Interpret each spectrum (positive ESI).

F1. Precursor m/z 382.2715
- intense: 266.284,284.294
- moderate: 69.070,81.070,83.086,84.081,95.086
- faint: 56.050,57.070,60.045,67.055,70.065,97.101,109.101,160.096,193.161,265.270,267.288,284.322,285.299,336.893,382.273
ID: [M+H]+ of SPBP 18:0;O2, C18H40NO5P. Retention time: 344 s.
Peak formulas, by exact mass: m/z 56.050 C3H6N+; m/z 57.070 C4H9+; m/z 60.045 C2H6NO+; m/z 67.055 C5H7+; m/z 69.070 C5H9+; m/z 70.065 C4H8N+; m/z 81.070 C6H9+; m/z 83.086 C6H11+; m/z 84.081 C5H10N+; m/z 95.086 C7H11+; m/z 97.101 C7H13+; m/z 109.101 C8H13+; m/z 284.294 C18H38NO+ (H3PO4 lost); m/z 382.273 C18H41NO5P+ (precursor)

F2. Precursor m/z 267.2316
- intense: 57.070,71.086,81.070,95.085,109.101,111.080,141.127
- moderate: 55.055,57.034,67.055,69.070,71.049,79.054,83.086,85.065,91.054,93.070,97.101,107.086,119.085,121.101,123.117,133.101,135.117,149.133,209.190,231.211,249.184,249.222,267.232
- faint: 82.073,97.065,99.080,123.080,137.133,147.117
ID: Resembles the [M+H-2H2O]+ spectrum of 8-hydroxy-8-(3-octyloxiran-2-yl)octanoic acid (CCCCCCCCC1OC1C(O)CCCCCCC(=O)O, m/z 279.2319); the precursor differs by -C. Ion formula C17H31O2+. The scaffold is a hypothesis. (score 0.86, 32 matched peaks). Retention time: 359 s.
Peak formulas, by exact mass: m/z 55.055 C4H7+; m/z 57.070 C4H9+; m/z 67.055 C5H7+; m/z 69.070 C5H9+; m/z 71.086 C5H11+; m/z 79.054 C6H7+; m/z 81.070 C6H9+; m/z 83.086 C6H11+; m/z 85.065 C5H9O+; m/z 91.054 C7H7+; m/z 93.070 C7H9+; m/z 95.085 C7H11+; m/z 97.065 C6H9O+; m/z 97.101 C7H13+; m/z 99.080 C6H11O+; m/z 107.086 C8H11+; m/z 109.101 C8H13+; m/z 111.080 C7H11O+; m/z 119.085 C9H11+; m/z 121.101 C9H13+; m/z 123.080 C8H11O+; m/z 123.117 C9H15+; m/z 133.101 C10H13+; m/z 135.117 C10H15+; m/z 137.133 C10H17+; m/z 141.127 C9H17O+; m/z 149.133 C11H17+; m/z 231.211 C17H27+ (2 H2O lost); m/z 249.222 C17H29O+ (H2O lost); m/z 267.232 C17H31O2+ (precursor)

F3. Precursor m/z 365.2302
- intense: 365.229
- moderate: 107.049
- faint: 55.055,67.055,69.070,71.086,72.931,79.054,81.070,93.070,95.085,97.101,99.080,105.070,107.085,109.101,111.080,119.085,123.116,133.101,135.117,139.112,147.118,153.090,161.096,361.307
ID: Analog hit: Prostaglandin H1 | CCCCCC(O)C=CC1C2CC(OO2)C1CCCCCCC(=O)O | [M+H-H2O]+ | delta +27.9949 | +CO. That gives C21H33O5+. Treat the relationship as a lead only. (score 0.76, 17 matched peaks). Retention time: 360 s.
Peak formulas, by exact mass: m/z 55.055 C4H7+; m/z 67.055 C5H7+; m/z 69.070 C5H9+; m/z 79.054 C6H7+; m/z 81.070 C6H9+; m/z 93.070 C7H9+; m/z 95.085 C7H11+; m/z 97.101 C7H13+; m/z 105.070 C8H9+; m/z 107.049 C7H7O+; m/z 107.085 C8H11+; m/z 109.101 C8H13+; m/z 111.080 C7H11O+; m/z 119.085 C9H11+; m/z 123.116 C9H15+; m/z 133.101 C10H13+; m/z 135.117 C10H15+; m/z 147.118 C11H15+; m/z 161.096 C11H13O+; m/z 365.229 C21H33O5+ (precursor)

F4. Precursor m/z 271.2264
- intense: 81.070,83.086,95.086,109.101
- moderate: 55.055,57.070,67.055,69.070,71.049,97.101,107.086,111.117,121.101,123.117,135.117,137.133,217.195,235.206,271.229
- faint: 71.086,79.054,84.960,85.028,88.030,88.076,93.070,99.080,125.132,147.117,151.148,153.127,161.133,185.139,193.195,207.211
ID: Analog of 8-hydroxy-8-(3-octyloxiran-2-yl)octanoic acid (CCCCCCCCC1OC1C(O)CCCCCCC(=O)O); mass difference -44.0262, -C2H4O. So [M+H]+ of C16H30O3. The link is tentative. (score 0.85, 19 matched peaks). Retention time: 377 s.
Peak formulas, by exact mass: m/z 55.055 C4H7+; m/z 57.070 C4H9+; m/z 67.055 C5H7+; m/z 69.070 C5H9+; m/z 71.086 C5H11+; m/z 81.070 C6H9+; m/z 83.086 C6H11+; m/z 93.070 C7H9+; m/z 95.086 C7H11+; m/z 97.101 C7H13+; m/z 107.086 C8H11+; m/z 109.101 C8H13+; m/z 111.117 C8H15+; m/z 121.101 C9H13+; m/z 123.117 C9H15+; m/z 135.117 C10H15+; m/z 137.133 C10H17+; m/z 217.195 C16H25+ (3 H2O lost); m/z 235.206 C16H27O+ (2 H2O lost); m/z 271.229 C16H31O3+ (precursor)

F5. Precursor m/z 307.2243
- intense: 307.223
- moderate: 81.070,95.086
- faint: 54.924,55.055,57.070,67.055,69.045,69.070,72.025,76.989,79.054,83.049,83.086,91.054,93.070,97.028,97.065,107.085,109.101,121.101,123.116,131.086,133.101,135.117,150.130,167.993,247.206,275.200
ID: The ion is C17H32NaO3+. This ion alone may not settle the call. Retention time: 379 s.
Peak formulas, by exact mass: m/z 55.055 C4H7+; m/z 57.070 C4H9+; m/z 67.055 C5H7+; m/z 69.070 C5H9+; m/z 79.054 C6H7+; m/z 81.070 C6H9+; m/z 83.049 C5H7O+; m/z 83.086 C6H11+; m/z 91.054 C7H7+; m/z 93.070 C7H9+; m/z 95.086 C7H11+; m/z 97.028 C5H5O2+; m/z 97.065 C6H9O+; m/z 107.085 C8H11+; m/z 109.101 C8H13+; m/z 121.101 C9H13+; m/z 123.116 C9H15+; m/z 131.086 C10H11+; m/z 133.101 C10H13+; m/z 135.117 C10H15+; m/z 247.206 C17H27O+ (H5NaO2 lost); m/z 307.223 C17H32NaO3+ (precursor)

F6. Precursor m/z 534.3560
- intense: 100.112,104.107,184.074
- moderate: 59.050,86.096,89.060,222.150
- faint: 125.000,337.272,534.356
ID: lysophosphatidylcholine; LPC 19:2; C27H52NO7P; [M+H]+. Retention time: 380 s.
Peak formulas, by exact mass: m/z 59.050 C3H7O+; m/z 86.096 C5H12N+; m/z 100.112 C6H14N+; m/z 104.107 C5H14NO+; m/z 125.000 C2H6O4P+; m/z 184.074 C5H15NO4P+; m/z 222.150 C13H20NO2+; m/z 337.272 C21H37O3+; m/z 534.356 C27H53NO7P+ (precursor)

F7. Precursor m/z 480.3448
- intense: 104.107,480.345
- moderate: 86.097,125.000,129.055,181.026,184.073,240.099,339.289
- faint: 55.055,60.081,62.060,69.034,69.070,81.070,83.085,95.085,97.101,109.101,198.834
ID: Likely formula C24H50NO6P ([M+H]+, ion C24H51NO6P+). Class: Glycerophospholipids. Retention time: 387 s.
Peak formulas, by exact mass: m/z 55.055 C4H7+; m/z 60.081 C3H10N+; m/z 62.060 C2H8NO+; m/z 69.034 C4H5O+; m/z 69.070 C5H9+; m/z 83.085 C6H11+; m/z 86.097 C5H12N+; m/z 95.085 C7H11+; m/z 104.107 C5H14NO+; m/z 109.101 C8H13+; m/z 125.000 C2H6O4P+; m/z 129.055 C6H9O3+; m/z 181.026 C5H10O5P+; m/z 184.073 C5H15NO4P+; m/z 240.099 C8H19NO5P+; m/z 339.289 C21H39O3+; m/z 480.345 C24H51NO6P+ (precursor)

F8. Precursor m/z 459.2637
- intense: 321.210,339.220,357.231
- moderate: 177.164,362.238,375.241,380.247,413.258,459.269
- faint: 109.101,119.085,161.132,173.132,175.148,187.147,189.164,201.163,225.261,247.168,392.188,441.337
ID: Unknown. Retention time: 388 s.

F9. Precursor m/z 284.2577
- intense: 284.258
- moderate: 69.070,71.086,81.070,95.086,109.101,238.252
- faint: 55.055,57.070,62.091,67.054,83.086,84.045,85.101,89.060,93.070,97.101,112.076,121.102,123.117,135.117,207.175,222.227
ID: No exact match. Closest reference: FA 16:1 ([M+H]+ 255.2319), shifted by +29.0265 (+CH3N). That gives C17H33NO2 ([M+H]+). The scaffold is a hypothesis. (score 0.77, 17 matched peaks). Retention time: 392 s.
Peak formulas, by exact mass: m/z 55.055 C4H7+; m/z 57.070 C4H9+; m/z 67.054 C5H7+; m/z 69.070 C5H9+; m/z 71.086 C5H11+; m/z 81.070 C6H9+; m/z 83.086 C6H11+; m/z 84.045 C4H6NO+; m/z 85.101 C6H13+; m/z 93.070 C7H9+; m/z 95.086 C7H11+; m/z 97.101 C7H13+; m/z 109.101 C8H13+; m/z 112.076 C6H10NO+; m/z 121.102 C9H13+; m/z 123.117 C9H15+; m/z 135.117 C10H15+; m/z 284.258 C17H34NO2+ (precursor)

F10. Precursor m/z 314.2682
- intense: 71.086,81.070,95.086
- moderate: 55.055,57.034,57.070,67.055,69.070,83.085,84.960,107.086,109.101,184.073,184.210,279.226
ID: The ion is C18H36NO3+. Retention time: 392 s.
Peak formulas, by exact mass: m/z 55.055 C4H7+; m/z 57.034 C3H5O+; m/z 57.070 C4H9+; m/z 67.055 C5H7+; m/z 69.070 C5H9+; m/z 71.086 C5H11+; m/z 81.070 C6H9+; m/z 83.085 C6H11+; m/z 95.086 C7H11+; m/z 107.086 C8H11+; m/z 109.101 C8H13+

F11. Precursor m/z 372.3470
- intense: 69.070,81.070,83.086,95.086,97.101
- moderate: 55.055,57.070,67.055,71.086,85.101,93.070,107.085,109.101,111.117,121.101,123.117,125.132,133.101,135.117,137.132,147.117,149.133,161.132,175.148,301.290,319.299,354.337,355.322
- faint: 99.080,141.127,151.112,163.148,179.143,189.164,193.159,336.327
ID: The ion is C22H46NO3+. Retention time: 397 s.
Peak formulas, by exact mass: m/z 55.055 C4H7+; m/z 57.070 C4H9+; m/z 67.055 C5H7+; m/z 69.070 C5H9+; m/z 71.086 C5H11+; m/z 81.070 C6H9+; m/z 83.086 C6H11+; m/z 85.101 C6H13+; m/z 93.070 C7H9+; m/z 95.086 C7H11+; m/z 97.101 C7H13+; m/z 99.080 C6H11O+; m/z 107.085 C8H11+; m/z 109.101 C8H13+; m/z 111.117 C8H15+; m/z 121.101 C9H13+; m/z 123.117 C9H15+; m/z 125.132 C9H17+; m/z 133.101 C10H13+; m/z 135.117 C10H15+; m/z 137.132 C10H17+; m/z 141.127 C9H17O+; m/z 147.117 C11H15+; m/z 149.133 C11H17+; m/z 151.112 C10H15O+; m/z 161.132 C12H17+; m/z 163.148 C12H19+; m/z 175.148 C13H19+; m/z 179.143 C12H19O+; m/z 189.164 C14H21+; m/z 193.159 C13H21O+; m/z 301.290 C22H37+ (H9NO3 lost); m/z 319.299 C22H39O+ (2 H2O + NH3 lost); m/z 336.327 C22H42NO+ (2 H2O lost); m/z 354.337 C22H44NO2+ (H2O lost); m/z 355.322 C22H43O3+ (NH3 lost)

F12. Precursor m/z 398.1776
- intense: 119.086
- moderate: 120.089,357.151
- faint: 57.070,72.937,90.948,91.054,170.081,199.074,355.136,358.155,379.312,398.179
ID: Unassigned. Retention time: 398 s.

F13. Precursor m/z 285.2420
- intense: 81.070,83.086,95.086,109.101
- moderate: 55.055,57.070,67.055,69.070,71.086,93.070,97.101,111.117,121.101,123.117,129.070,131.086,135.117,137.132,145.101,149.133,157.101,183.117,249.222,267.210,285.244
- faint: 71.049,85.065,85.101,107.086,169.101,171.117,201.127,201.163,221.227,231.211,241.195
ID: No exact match. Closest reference: MG 16:1 ([M+H-H2O]+ 311.2581), shifted by -26.0157 (-C2H2). Ion formula C17H33O3+. The formula is firmer than the structure. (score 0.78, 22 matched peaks). Retention time: 399 s.
Peak formulas, by exact mass: m/z 55.055 C4H7+; m/z 57.070 C4H9+; m/z 67.055 C5H7+; m/z 69.070 C5H9+; m/z 71.049 C4H7O+; m/z 71.086 C5H11+; m/z 81.070 C6H9+; m/z 83.086 C6H11+; m/z 85.065 C5H9O+; m/z 85.101 C6H13+; m/z 93.070 C7H9+; m/z 95.086 C7H11+; m/z 97.101 C7H13+; m/z 107.086 C8H11+; m/z 109.101 C8H13+; m/z 111.117 C8H15+; m/z 121.101 C9H13+; m/z 123.117 C9H15+; m/z 135.117 C10H15+; m/z 137.132 C10H17+; m/z 149.133 C11H17+; m/z 285.244 C17H33O3+ (precursor)

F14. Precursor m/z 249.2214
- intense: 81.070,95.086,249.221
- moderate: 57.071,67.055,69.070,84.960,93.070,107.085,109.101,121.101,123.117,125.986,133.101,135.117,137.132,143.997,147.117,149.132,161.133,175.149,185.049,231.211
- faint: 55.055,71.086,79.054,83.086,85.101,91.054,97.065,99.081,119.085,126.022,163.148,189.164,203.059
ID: The ion is C17H29O+. Retention time: 417 s.
Peak formulas, by exact mass: m/z 55.055 C4H7+; m/z 57.071 C4H9+; m/z 67.055 C5H7+; m/z 69.070 C5H9+; m/z 71.086 C5H11+; m/z 79.054 C6H7+; m/z 81.070 C6H9+; m/z 83.086 C6H11+; m/z 85.101 C6H13+; m/z 91.054 C7H7+; m/z 93.070 C7H9+; m/z 95.086 C7H11+; m/z 97.065 C6H9O+; m/z 99.081 C6H11O+; m/z 107.085 C8H11+; m/z 109.101 C8H13+; m/z 119.085 C9H11+; m/z 121.101 C9H13+; m/z 123.117 C9H15+; m/z 133.101 C10H13+; m/z 135.117 C10H15+; m/z 137.132 C10H17+; m/z 147.117 C11H15+; m/z 149.132 C11H17+; m/z 161.133 C12H17+ (C5H12O lost); m/z 163.148 C12H19+ (C5H10O lost); m/z 175.149 C13H19+ (C4H10O lost); m/z 189.164 C14H21+ (C3H8O lost); m/z 231.211 C17H27+ (H2O lost); m/z 249.221 C17H29O+ (precursor)

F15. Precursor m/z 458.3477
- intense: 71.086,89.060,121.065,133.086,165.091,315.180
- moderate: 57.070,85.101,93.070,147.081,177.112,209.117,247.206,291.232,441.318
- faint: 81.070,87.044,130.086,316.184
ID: The ion is C25H48NO6+. Class: Benzene and substituted derivatives. Retention time: 418 s.
Peak formulas, by exact mass: m/z 57.070 C4H9+; m/z 71.086 C5H11+; m/z 81.070 C6H9+; m/z 85.101 C6H13+; m/z 87.044 C4H7O2+; m/z 93.070 C7H9+; m/z 121.065 C8H9O+; m/z 147.081 C10H11O+; m/z 165.091 C10H13O2+; m/z 209.117 C12H17O3+; m/z 247.206 C17H27O+; m/z 315.180 C16H27O6+

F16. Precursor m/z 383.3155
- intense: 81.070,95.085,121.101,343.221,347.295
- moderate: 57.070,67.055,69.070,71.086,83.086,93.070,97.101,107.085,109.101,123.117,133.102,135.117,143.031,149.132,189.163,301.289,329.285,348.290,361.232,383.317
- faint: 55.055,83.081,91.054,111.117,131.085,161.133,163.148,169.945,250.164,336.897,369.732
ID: The ion is C23H43O4+. Retention time: 419 s.
Structure candidates for C23H44O5 [M+H-H2O]+, most likely first: 4% 12-hydroxytricosanedioic acid, O=C(O)CCCCCCCCCCC(O)CCCCCCCCCCC(=O)O; 96% none of these
Peak formulas, by exact mass: m/z 55.055 C4H7+; m/z 57.070 C4H9+; m/z 67.055 C5H7+; m/z 69.070 C5H9+; m/z 71.086 C5H11+; m/z 81.070 C6H9+; m/z 83.086 C6H11+; m/z 91.054 C7H7+; m/z 93.070 C7H9+; m/z 95.085 C7H11+; m/z 97.101 C7H13+; m/z 107.085 C8H11+; m/z 109.101 C8H13+; m/z 111.117 C8H15+; m/z 121.101 C9H13+; m/z 123.117 C9H15+; m/z 131.085 C10H11+; m/z 133.102 C10H13+; m/z 135.117 C10H15+; m/z 149.132 C11H17+; m/z 161.133 C12H17+; m/z 163.148 C12H19+; m/z 189.163 C14H21+; m/z 301.289 C22H37+ (CH6O4 lost); m/z 329.285 C23H37O+ (3 H2O lost); m/z 347.295 C23H39O2+ (2 H2O lost); m/z 383.317 C23H43O4+ (precursor)

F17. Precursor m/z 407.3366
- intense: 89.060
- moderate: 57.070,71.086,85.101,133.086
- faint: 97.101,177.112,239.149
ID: [M+H]+, C22H46O6, CCCCCCCCCCCCOCCOCCOCCOCCOCCO, Laureth-5 [level 2] Chain isomers are possible. Class: Organic oxygen compounds / Organooxygen compounds. Retention time: 430 s.
Peak formulas, by exact mass: m/z 57.070 C4H9+; m/z 71.086 C5H11+; m/z 85.101 C6H13+; m/z 97.101 C7H13+; m/z 239.149 C10H23O6+

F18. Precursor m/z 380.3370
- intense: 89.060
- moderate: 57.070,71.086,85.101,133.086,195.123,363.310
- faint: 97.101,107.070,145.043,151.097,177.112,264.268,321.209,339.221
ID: 3,6,9,12-Tetraoxatetracosan-1-ol, CCCCCCCCCCCCOCCOCCOCCOCCO or a close isomer (C20H42O5, [M+NH4]+). Class: Organooxygen compounds. Retention time: 431 s.
Structure candidates for C20H42O5 [M+NH4]+, most likely first: 49% 3,6,9,12-Tetraoxatetracosan-1-ol, CCCCCCCCCCCCOCCOCCOCCOCCO; 5% 2-[2-[2-[2-(5-methylundecoxy)ethoxy]ethoxy]ethoxy]ethanol, CCCCCCC(C)CCCCOCCOCCOCCOCCO; 46% none of these
Peak formulas, by exact mass: m/z 57.070 C4H9+; m/z 71.086 C5H11+; m/z 85.101 C6H13+; m/z 107.070 C4H11O3+; m/z 151.097 C6H15O4+; m/z 195.123 C8H19O5+; m/z 264.268 C18H34N+; m/z 363.310 C20H43O5+ (NH3 lost)

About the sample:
Organism: Mus musculus
MS platform: Q Exactive
Study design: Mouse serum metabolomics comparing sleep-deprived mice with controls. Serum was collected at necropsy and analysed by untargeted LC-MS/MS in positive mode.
Sample metadata: method: C18 reverse phase, positive mode, Q Exactive; health: healthy; treatment: control (no sleep deprivation); material: serum; strain: C57BL/6N; extract: methanol-water (4:1)
Data set: ONR Primary - plasma
Keywords: sleep, GNPS, plasma, metabolomics
